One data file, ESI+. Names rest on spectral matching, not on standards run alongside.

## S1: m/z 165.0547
165.0553 ... 52 <precursor>
148.0868 ... 36
148.0477 ... 33
147.0441 ... 999 <C9H7O2+>
142.0350 ... 72
137.0597 ... 67 <C8H9O2+>
137.0301 ... 67
123.0806 ... 34
123.0443 ... 54 <C7H7O2+>
119.0857 ... 58
119.0494 ... 641 <C8H7O+>
119.0193 ... 117
105.0703 ... 44
95.0860 ... 34
95.0497 ... 57 <C6H7O+>
91.0548 ... 386 <C7H7+>
81.0705 ... 39
67.0551 ... 35
Call: Ion formula C9H9O3+; adduct and structure open. Likely class: Cinnamic acids and derivatives. Collision energy 27.5.

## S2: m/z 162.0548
162.0550 ... 977 <precursor>
145.0844 ... 33
144.0445 ... 173 <C9H6NO+>
135.0443 ... 139 <C8H7O2+>
134.0601 ... 999 <C8H8NO+>
133.0285 ... 68 <C8H5O2+>
120.0810 ... 94
118.0735 ... 44
117.0700 ... 35
116.0498 ... 162 <C8H6N+>
111.0444 ... 39
107.0495 ... 100 <C7H7O+>
106.0656 ... 240 <C7H8N+>
105.0705 ... 35
95.0498 ... 74 <C6H7O+>
91.0548 ... 51 <C7H7+>
89.0392 ... 70 <C7H5+>
79.0549 ... 102 <C6H7+>
65.0394 ... 46 <C5H5+>
Call: C9H8NO2+; most likely C9H7NO2 as [M+H]+. No structure assigned. Collision energy 27.5.

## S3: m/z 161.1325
161.1326 ... 227 <precursor>
133.1013 ... 240 <C10H13+>
133.0651 ... 31
131.0857 ... 36
121.1016 ... 42 <C9H13+>
120.0888 ... 33
119.0858 ... 999 <C9H11+>
117.0703 ... 33
115.0546 ... 31
105.0703 ... 256 <C8H9+>
91.0549 ... 122 <C7H7+>
79.0550 ... 33
69.0707 ... 31
55.0551 ... 74 <C4H7+>
Call: Ion formula C12H17+; adduct and structure open. Collision energy 27.5.

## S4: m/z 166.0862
120.0810 ... 999 <C8H10N+>
103.0546 ... 93 <C8H7+>
Call: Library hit: Phenylalanine; C9H11NO2; [M+H]+; NC(Cc1ccccc1)C(=O)O. Collision energy 27.5.

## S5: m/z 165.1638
165.1636 ... 103 <precursor>
150.1040 ... 70
147.0440 ... 46
142.0348 ... 50
137.0962 ... 44
137.0299 ... 33
123.1170 ... 266 <C9H15+>
119.0857 ... 31
119.0192 ... 79
109.1015 ... 999 <C8H13+>
107.0858 ... 39
95.0860 ... 659 <C7H11+>
93.0703 ... 43 <C7H9+>
91.0548 ... 44
83.0861 ... 42 <C6H11+>
81.0705 ... 399 <C6H9+>
79.0549 ... 42 <C6H7+>
71.0863 ... 36
69.0706 ... 99 <C5H9+>
67.0550 ... 477 <C5H7+>
57.0707 ... 71 <C4H9+>
55.0551 ... 84 <C4H7+>
Call: Ion formula C12H21+; adduct and structure open. Collision energy 27.5.
Chance of each structure for C12H22O [M+H-H2O]+: Geosmin, CC1CCCC2(C)CCCCC12O 0.06; dodeca-3,5-dien-2-ol, CCCCCCC=CC=CC(C)O 0.06; CCC=CC=CC(O)CCCCC (in silico) 0.03; something else 0.85

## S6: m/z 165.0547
165.0543 ... 35 <precursor>
160.0456 ... 213
147.0440 ... 188 <C9H7O2+>
142.0350 ... 533
137.0296 ... 406
123.0443 ... 999 <C7H7O2+>
121.0651 ... 36
120.0811 ... 62
119.0494 ... 536 <C8H7O+>
119.0192 ... 946
109.0651 ... 43 <C7H9O+>
103.0547 ... 47 <C8H7+>
101.0087 ... 137
95.0497 ... 756 <C6H7O+>
91.0548 ... 194 <C7H7+>
53.0395 ... 35
Call: Ion formula C9H9O3+; adduct and structure open. Collision energy 27.5.

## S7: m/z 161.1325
161.1325 ... 685 <precursor>
159.1170 ... 31
133.1012 ... 628 <C10H13+>
131.0854 ... 50 <C10H11+>
119.0857 ... 999 <C9H11+>
117.0701 ... 100 <C9H9+>
107.0859 ... 54 <C8H11+>
105.0703 ... 892 <C8H9+>
103.0546 ... 34
95.0860 ... 93 <C7H11+>
93.0704 ... 190 <C7H9+>
91.0548 ... 615 <C7H7+>
81.0705 ... 257 <C6H9+>
79.0549 ... 205 <C6H7+>
69.0707 ... 66 <C5H9+>
67.0550 ... 179 <C5H7+>
55.0551 ... 57 <C4H7+>
Call: Ion formula C12H17+; adduct and structure open. Collision energy 27.5.

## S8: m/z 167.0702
167.0703 ... 999 <precursor>
152.0469 ... 78 <C8H8O3+•>
151.0389 ... 73 <C8H7O3+>
149.1326 ... 26
149.0235 ... 28
139.0755 ... 49 <C8H11O2+>
139.0389 ... 26 <C7H7O3+>
137.0598 ... 31 <C8H9O2+>
124.0523 ... 145 <C7H8O2+•>
123.1167 ... 29
123.0442 ... 373 <C7H7O2+>
122.0363 ... 26
121.1014 ... 94
121.0650 ... 46 <C8H9O+>
121.0165 ... 28
111.0807 ... 29 <C7H11O+>
111.0443 ... 29 <C6H7O2+>
109.0652 ... 31 <C7H9O+>
109.0287 ... 36 <C6H5O2+>
107.0859 ... 100
107.0495 ... 88 <C7H7O+>
106.0417 ... 69 <C7H6O+•>
97.0653 ... 57 <C6H9O+>
95.0860 ... 81 <C7H11+>
95.0496 ... 71 <C6H7O+>
93.0704 ... 126 <C7H9+>
91.0547 ... 54 <C7H7+>
83.0861 ... 28 <C6H11+>
83.0498 ... 38 <C5H7O+>
81.0705 ... 97 <C6H9+>
79.0549 ... 152 <C6H7+>
78.0471 ... 207 <C6H6+•>
69.0706 ... 88 <C5H9+>
67.0550 ... 61 <C5H7+>
65.0394 ... 37 <C5H5+>
55.0551 ... 51 <C4H7+>
Call: Ion formula C9H11O3+; adduct and structure open. Collision energy 27.5.
Chance of each structure for C9H12O4 [M+H-H2O]+: COc1cc(CO)cc(OC)c1O 0.29; something else 0.71

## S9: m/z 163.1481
163.1482 ... 252 <precursor>
145.1018 ... 46
135.1169 ... 229 <C10H15+>
135.0441 ... 154
133.0282 ... 82
131.0492 ... 135
123.0807 ... 47
122.1043 ... 42
121.1014 ... 999 <C9H13+>
119.0857 ... 100 <C9H11+>
117.0702 ... 34
109.0651 ... 33
107.0859 ... 868 <C8H11+>
107.0496 ... 76
105.0703 ... 236 <C8H9+>
103.0547 ... 130
95.0860 ... 83 <C7H11+>
95.0497 ... 110
93.0705 ... 332 <C7H9+>
91.0548 ... 203 <C7H7+>
89.0393 ... 44
83.0861 ... 120 <C6H11+>
81.0706 ... 83 <C6H9+>
79.0549 ... 221 <C6H7+>
69.0707 ... 280 <C5H9+>
57.0708 ... 49 <C4H9+>
55.0551 ... 104 <C4H7+>
53.0394 ... 43 <C4H5+>
Call: Ion formula C12H19+; adduct and structure open. Collision energy 27.5.

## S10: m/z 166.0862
121.0845 ... 36
120.0810 ... 999 <C8H10N+>
103.0546 ... 112 <C8H7+>
Call: Putatively Phenylalanine (C9H11NO2, [M+H]+): NC(Cc1ccccc1)C(=O)O. Class: Organic acids and derivatives / Carboxylic acids and derivatives. Collision energy 27.5.

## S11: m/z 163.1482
163.1481 ... 289 <precursor>
145.1011 ... 54
135.1169 ... 132 <C10H15+>
135.0805 ... 61
135.0441 ... 111
133.0286 ... 33
131.0493 ... 136
121.1014 ... 329 <C9H13+>
121.0650 ... 35
119.0857 ... 50 <C9H11+>
109.0651 ... 38
108.0887 ... 32
107.0859 ... 999 <C8H11+>
107.0496 ... 84
105.0703 ... 120 <C8H9+>
103.0546 ... 195
95.0860 ... 198 <C7H11+>
95.0497 ... 64
93.0704 ... 388 <C7H9+>
91.0548 ... 163 <C7H7+>
89.0392 ... 35
83.0862 ... 55 <C6H11+>
81.0705 ... 230 <C6H9+>
79.0549 ... 210 <C6H7+>
69.0707 ... 204 <C5H9+>
67.0550 ... 45 <C5H7+>
55.0551 ... 72 <C4H7+>
Call: Ion formula C12H19+; adduct and structure open. Collision energy 27.5.

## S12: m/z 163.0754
163.0753 ... 481 <precursor>
148.0519 ... 209 <C9H8O2+•>
147.0439 ... 80 <C9H7O2+>
145.1011 ... 273
145.0647 ... 62 <C10H9O+>
135.1167 ... 137
135.0804 ... 296 <C9H11O+>
135.0441 ... 398 <C8H7O2+>
133.0284 ... 207 <C8H5O2+>
132.0808 ... 54
131.0492 ... 378 <C9H7O+>
130.0778 ... 78
121.1013 ... 174
121.0650 ... 129 <C8H9O+>
119.0857 ... 129 <C9H11+>
117.0701 ... 254 <C9H9+>
117.0335 ... 66 <C8H5O+>
115.0546 ... 67 <C9H7+>
107.0859 ... 443 <C8H11+>
107.0495 ... 999 <C7H7O+>
105.0702 ... 305 <C8H9+>
103.0546 ... 458 <C8H7+>
95.0860 ... 173
95.0496 ... 309 <C6H7O+>
93.0703 ... 462 <C7H9+>
91.0547 ... 332 <C7H7+>
89.0391 ... 100 <C7H5+>
81.0705 ... 176 <C6H9+>
79.0549 ... 460 <C6H7+>
69.0706 ... 75
69.0342 ... 65 <C4H5O+>
68.9979 ... 77 <C3HO2+>
67.0550 ... 134 <C5H7+>
55.0551 ... 71 <C4H7+>
55.0187 ... 124 <C3H3O+>
53.0394 ... 75 <C4H5+>
Call: Ion formula C10H11O2+; adduct and structure open. Collision energy 27.5.

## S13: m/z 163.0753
163.0754 ... 305 <precursor>
148.0882 ... 37
148.0523 ... 34
145.1013 ... 36
135.0805 ... 201 <C9H11O+>
135.0442 ... 200 <C8H7O2+>
133.0285 ... 142 <C8H5O2+>
132.0810 ... 35
131.0492 ... 694 <C9H7O+>
130.0654 ... 34
122.0964 ... 37
121.1012 ... 35
121.0653 ... 50 <C8H9O+>
120.0571 ... 58
117.0701 ... 36
115.0546 ... 54 <C9H7+>
107.0857 ... 81 <C8H11+>
107.0495 ... 189 <C7H7O+>
105.0703 ... 220 <C8H9+>
105.0341 ... 33
104.0572 ... 32
103.0546 ... 999 <C8H7+>
95.0497 ... 156 <C6H7O+>
93.0704 ... 71 <C7H9+>
91.0547 ... 140 <C7H7+>
89.0392 ... 33
79.0549 ... 218 <C6H7+>
55.0187 ... 32
53.0395 ... 64 <C4H5+>
Call: Ion formula C10H11O2+; adduct and structure open. Collision energy 27.5.

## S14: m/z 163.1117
163.1116 ... 999 <precursor>
148.0882 ... 167 <C10H12O+•>
147.0803 ... 45 <C10H11O+>
145.1011 ... 83 <C11H13+>
135.1169 ... 24 <C10H15+>
135.0806 ... 43 <C9H11O+>
135.0441 ... 61
133.0649 ... 34 <C9H9O+>
133.0285 ... 37
132.0809 ... 12
131.0492 ... 69
130.0774 ... 15
122.0714 ... 9
121.1014 ... 32 <C9H13+>
121.0651 ... 18 <C8H9O+>
119.0859 ... 18 <C9H11+>
117.0701 ... 47 <C9H9+>
107.0859 ... 60 <C8H11+>
107.0495 ... 67 <C7H7O+>
105.0702 ... 42 <C8H9+>
105.0339 ... 9 <C7H5O+>
103.0546 ... 70 <C8H7+>
95.0857 ... 8 <C7H11+>
95.0496 ... 56 <C6H7O+>
93.0704 ... 57 <C7H9+>
92.0261 ... 8
91.0547 ... 44 <C7H7+>
89.0390 ... 8 <C7H5+>
81.0705 ... 16 <C6H9+>
79.0549 ... 72 <C6H7+>
69.0706 ... 20 <C5H9+>
69.0343 ... 12 <C4H5O+>
67.0551 ... 10 <C5H7+>
55.0551 ... 13 <C4H7+>
55.0186 ... 8 <C3H3O+>
53.0395 ... 16 <C4H5+>
Call: Ion formula C11H15O+; adduct and structure open. Collision energy 27.5.

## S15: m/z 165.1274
165.1275 ... 475 <precursor>
160.0456 ... 80
150.1036 ... 55
147.1169 ... 119 <C11H15+>
147.0442 ... 161
142.9670 ... 41
142.0350 ... 164
138.1000 ... 43
137.0962 ... 999 <C9H13O+>
137.0601 ... 120
137.0299 ... 157
123.1171 ... 75 <C9H15+>
123.0807 ... 194 <C8H11O+>
123.0441 ... 45
122.0727 ... 99
121.1015 ... 317 <C9H13+>
119.0858 ... 290 <C9H11+>
119.0495 ... 137
119.0193 ... 274
109.1015 ... 186 <C8H13+>
109.0652 ... 332 <C7H9O+>
107.0859 ... 184 <C8H11+>
105.0703 ... 220 <C8H9+>
95.0861 ... 223 <C7H11+>
95.0498 ... 166 <C6H7O+>
93.0704 ... 185 <C7H9+>
91.0548 ... 245 <C7H7+>
83.0499 ... 52 <C5H7O+>
81.0706 ... 345 <C6H9+>
81.0341 ... 67 <C5H5O+>
79.0550 ... 124 <C6H7+>
69.0707 ... 78 <C5H9+>
69.0344 ... 73 <C4H5O+>
67.0550 ... 179 <C5H7+>
55.0551 ... 76 <C4H7+>
53.0394 ... 39
Call: Ion formula C11H17O+; adduct and structure open. Collision energy 27.5.

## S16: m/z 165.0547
165.0540 ... 36 <precursor>
148.0478 ... 34
147.0440 ... 999 <C9H7O2+>
142.0350 ... 65
137.0596 ... 52
137.0299 ... 65
133.0285 ... 33
123.0443 ... 52 <C7H7O2+>
119.0856 ... 31
119.0494 ... 664 <C8H7O+>
119.0193 ... 104
95.0497 ... 50 <C6H7O+>
91.0548 ... 380 <C7H7+>
Call: [M+H]+ of C9H8O3. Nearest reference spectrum p-coumaric acid, O=C(O)C=Cc1ccc(O)cc1; the fit is partial, so an isomer is as likely. Could also be 3-hydroxycinnamic acid (O=C(O)C=Cc1cccc(O)c1). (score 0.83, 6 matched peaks). Collision energy 27.5.

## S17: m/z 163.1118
163.1117 ... 999 <precursor>
148.0883 ... 163 <C10H12O+•>
147.0803 ... 51 <C10H11O+>
145.1012 ... 87 <C11H13+>
135.1169 ... 30 <C10H15+>
135.0805 ... 42 <C9H11O+>
135.0441 ... 91
133.0648 ... 34 <C9H9O+>
133.0285 ... 53
132.0811 ... 17
131.0493 ... 95
130.0774 ... 17 <C10H10+•>
130.0652 ... 13
122.0715 ... 16
121.1014 ... 50 <C9H13+>
121.0650 ... 19 <C8H9O+>
119.0857 ... 20 <C9H11+>
117.0702 ... 52 <C9H9+>
107.0859 ... 86 <C8H11+>
107.0495 ... 74 <C7H7O+>
105.0703 ... 50 <C8H9+>
105.0450 ... 15
105.0340 ... 16 <C7H5O+>
103.0547 ... 105 <C8H7+>
95.0860 ... 13 <C7H11+>
95.0497 ... 64 <C6H7O+>
93.0704 ... 64 <C7H9+>
91.0547 ... 52 <C7H7+>
89.0390 ... 12 <C7H5+>
81.0705 ... 24 <C6H9+>
79.0549 ... 82 <C6H7+>
69.0707 ... 27 <C5H9+>
69.0343 ... 14 <C4H5O+>
67.0550 ... 13 <C5H7+>
55.0551 ... 15 <C4H7+>
53.0394 ... 22 <C4H5+>
Call: Ion formula C11H15O+; adduct and structure open. Collision energy 27.5.

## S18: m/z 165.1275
165.1275 ... 999 <precursor>
147.1170 ... 105 <C11H15+>
147.0805 ... 255
147.0444 ... 55
142.0352 ... 47
137.1329 ... 50 <C10H17+>
137.0962 ... 85 <C9H13O+>
132.0571 ... 65
123.1171 ... 297 <C9H15+>
123.0807 ... 543 <C8H11O+>
121.1015 ... 125 <C9H13+>
119.0858 ... 533 <C9H11+>
119.0495 ... 40
119.0192 ... 75
117.0702 ... 77 <C9H9+>
109.1015 ... 77 <C8H13+>
109.0652 ... 370 <C7H9O+>
107.0860 ... 506 <C8H11+>
107.0497 ... 84 <C7H7O+>
105.0704 ... 222 <C8H9+>
95.0861 ... 389 <C7H11+>
95.0497 ... 652 <C6H7O+>
93.0704 ... 129 <C7H9+>
91.0548 ... 311 <C7H7+>
83.0862 ... 49 <C6H11+>
83.0499 ... 34 <C5H7O+>
81.0706 ... 418 <C6H9+>
79.0549 ... 208 <C6H7+>
69.0707 ... 140 <C5H9+>
69.0343 ... 123 <C4H5O+>
67.0551 ... 533 <C5H7+>
65.0394 ... 49 <C5H5+>
59.0501 ... 39 <C3H7O+>
57.0707 ... 69 <C4H9+>
57.0344 ... 55 <C3H5O+>
55.0551 ... 107 <C4H7+>
Call: Ion formula C11H17O+; adduct and structure open. Collision energy 27.5.

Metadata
Source given for the study: Indigofera bungeana
Mass spectrometer: Q Exactive
Dataset: Reference metabolome of Indigofera bungeana, several tissues, redundant spectra removed
